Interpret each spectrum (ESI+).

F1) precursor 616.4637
[(89.059; 100) (C4H9O2+)|(133.085; 85) (C6H13O3+)|(145.085; 45) (C7H13O3+)|(73.064; 30) (C4H9O+)|(85.101; 24) (C6H13+)|(177.111; 19) (C8H17O4+)|(146.089; 18)|(71.085; 14) (C5H11+)|(87.044; 12) (C4H7O2+)|(117.091; 9) (C6H13O2+)|(147.091; 6)|(57.070; 6) (C4H9+)|(141.164; 5) (C10H21+)|(74.068; 5)|(107.070; 5) (C4H11O3+)|(131.070; 5) (C6H11O3+)|(99.117; 5) (C7H15+)|(151.097; 4) (C6H15O4+)|(257.189; 4)]
Assignment: Likely formula C30H62O11 ([M+NH4]+, ion C30H66NO11+). Estimated probability 0.94. Elutes at 566 s.
Candidates for C30H62O11 [M+NH4]+, with the chance of each: CCCCCCCCCCOCCOCCOCCOCCOCCOCCOCCOCCOCCOCCO 0.46; something else 0.54

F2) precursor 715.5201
[(59.049; 100) (C3H7O+)|(117.090; 94) (C6H13O2+)|(175.132; 15) (C9H19O3+)|(403.235; 15)|(115.075; 12) (C6H11O2+)|(57.033; 7) (C3H5O+)|(101.095; 6) (C6H13O+)|(99.079; 5) (C6H11O+)|(359.207; 3)|(104.889; 3)|(247.962; 3)|(326.059; 3)]
Assignment: PPG (12), CC(O)COC(C)COC(C)COC(C)COC(C)COC(C)COC(C)COC(C)COC(C)COC(C)COC(C)COC(C)CO; C36H74O13, [M+H]+. No standard was run. Class: Organooxygen compounds. Estimated probability 0.94. Elutes at 540 s.
Candidates for C36H74O13 [M+H]+, with the chance of each: PPG (12), CC(O)COC(C)COC(C)COC(C)COC(C)COC(C)COC(C)COC(C)COC(C)COC(C)COC(C)COC(C)CO 0.94; something else 0.06

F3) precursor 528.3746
[(133.085; 100) (C6H13O3+)|(89.059; 92) (C4H9O2+)|(117.054; 53) (C5H9O3+)|(177.112; 28) (C8H17O4+)|(85.101; 28) (C6H13+)|(71.085; 25) (C5H11+)|(57.070; 10) (C4H9+)|(117.090; 9) (C6H13O2+)|(73.064; 7) (C4H9O+)|(107.070; 7) (C4H11O3+)|(87.043; 7) (C4H7O2+)|(83.085; 7) (C6H11+)|(161.080; 6) (C7H13O4+)|(141.164; 5) (C10H21+)|(273.242; 4)|(59.049; 4)|(99.117; 4)|(229.216; 3)|(239.148; 3)]
Assignment: Likely formula C25H50O10 ([M+NH4]+, ion C25H54NO10+). Estimated probability 0.95. Elutes at 556 s.
Candidates for C25H50O10 [M+NH4]+, with the chance of each: CCCCCCCCOCCOCCOCCOCCOCCOCCOCCOCC(=O)OC 0.08; CCCCCCCCOCCOCCOCCOCCOCCOCCOCCOCCC(=O)O 0.06; CCCCCCCCCCOCCOCCOCCOCCOCCOCCOCCOC(=O)O (in silico) 0.03; something else 0.83

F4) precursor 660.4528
[(117.054; 100) (C5H9O3+)|(89.059; 38) (C4H9O2+)|(133.085; 26) (C6H13O3+)|(71.085; 18) (C5H11+)|(177.111; 10) (C8H17O4+)|(161.080; 10) (C7H13O4+)|(85.101; 9) (C6H13+)|(117.090; 8) (C6H13O2+)|(59.049; 5) (C3H7O+)|(57.069; 5) (C4H9+)|(73.064; 4)|(87.044; 3)|(201.184; 3)]
Assignment: Likely formula C31H62O13 ([M+NH4]+, ion C31H66NO13+). Estimated probability 0.99. Elutes at 552 s.
Candidates for C31H62O13 [M+NH4]+, with the chance of each: CCCCCCCCOCCOCCOCCOCCOCCOCCOCCOCCOCCOCCOCC(=O)OC 0.46; something else 0.54

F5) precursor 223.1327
[(223.132; 100) (precursor)|(167.070; 14) (C9H11O3+ (loss of C4H8))|(153.054; 9) (C8H9O3+ (loss of C5H10))|(135.044; 5) (C8H7O2+ (loss of C5H12O))|(191.106; 2) (C12H15O2+ (loss of CH4O))|(168.073; 1)|(193.122; 1) (C12H17O2+ (loss of CH2O))|(163.111; 1) (C11H15O+ (loss of C2H4O2))|(154.057; 1)]
Assignment: Composition C13H19O3+; not identified further. Estimated probability 0.99. Elutes at 543 s.

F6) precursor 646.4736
[(89.059; 100) (C4H9O2+)|(133.085; 87) (C6H13O3+)|(71.085; 25) (C5H11+)|(85.101; 21) (C6H13+)|(177.111; 19) (C8H17O4+)|(145.085; 13) (C7H13O3+)|(73.064; 11) (C4H9O+)|(87.044; 8) (C4H7O2+)|(117.091; 8) (C6H13O2+)|(107.070; 6) (C4H11O3+)|(127.148; 5) (C9H19+)|(146.089; 5)|(135.102; 4)|(57.070; 4) (C4H9+)|(221.139; 4)|(223.132; 4)|(130.086; 4)]
Assignment: Likely formula C31H64O12 ([M+NH4]+, ion C31H68NO12+). Class: Organooxygen compounds. Estimated probability 0.96. Elutes at 544 s.
Candidates for C31H64O12 [M+NH4]+, with the chance of each: CCCCCCCCCOCCOCCOCCOCCOCCOCCOCCOCCOCCOCCOCCO 0.45; something else 0.55

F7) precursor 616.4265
[(117.054; 100) (C5H9O3+)|(89.059; 18) (C4H9O2+)|(71.085; 13) (C5H11+)|(161.080; 11) (C7H13O4+)|(133.085; 8) (C6H13O3+)|(59.049; 4) (C3H7O+)|(117.090; 4) (C6H13O2+)|(57.069; 4)|(177.111; 4)|(73.064; 3)]
Assignment: Likely formula C29H58O12 ([M+NH4]+, ion C29H62NO12+). Estimated probability 0.96. Elutes at 551 s.
Candidates for C29H58O12 [M+NH4]+, with the chance of each: CCCCCCCCOCCOCCOCCOCCOCCOCCOCCOCCOCCOCC(=O)OC 0.43; something else 0.57

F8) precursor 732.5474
[(117.090; 100) (C6H13O2+)|(59.049; 74) (C3H7O+)|(175.132; 24) (C9H19O3+)|(145.085; 15) (C7H13O3+)|(115.075; 12) (C6H11O2+)|(73.065; 8) (C4H9O+)|(233.174; 8) (C12H25O4+)|(135.102; 6) (C6H15O3+)|(99.080; 5) (C6H11O+)|(117.054; 5) (C5H9O3+)|(158.117; 4)|(131.070; 4)|(504.851; 4)|(271.838; 3)|(307.050; 3)|(434.082; 3)|(197.831; 3)|(305.378; 3)|(141.971; 3)|(277.993; 3)|(356.077; 3)|(294.886; 3)]
Assignment: PPG (12), CC(O)COC(C)COC(C)COC(C)COC(C)COC(C)COC(C)COC(C)COC(C)COC(C)COC(C)COC(C)CO; C36H74O13, [M+NH4]+. No standard was run. Estimated probability 0.90. Elutes at 541 s.
Candidates for C36H74O13 [M+NH4]+, with the chance of each: PPG (12), CC(O)COC(C)COC(C)COC(C)COC(C)COC(C)COC(C)COC(C)COC(C)COC(C)COC(C)COC(C)CO 0.90; something else 0.10

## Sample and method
Source given for the study: environmental samples
Acquired on: LTQ Orbitrap Elite
Latitude and longitude as deposited: 32.55 N, 117.08 W
Method: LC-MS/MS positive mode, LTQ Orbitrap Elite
Site: Tijuana River
Material: seawater or river water
Extract: PPL solid-phase extraction
Setting: river water (Tijuana River)
Data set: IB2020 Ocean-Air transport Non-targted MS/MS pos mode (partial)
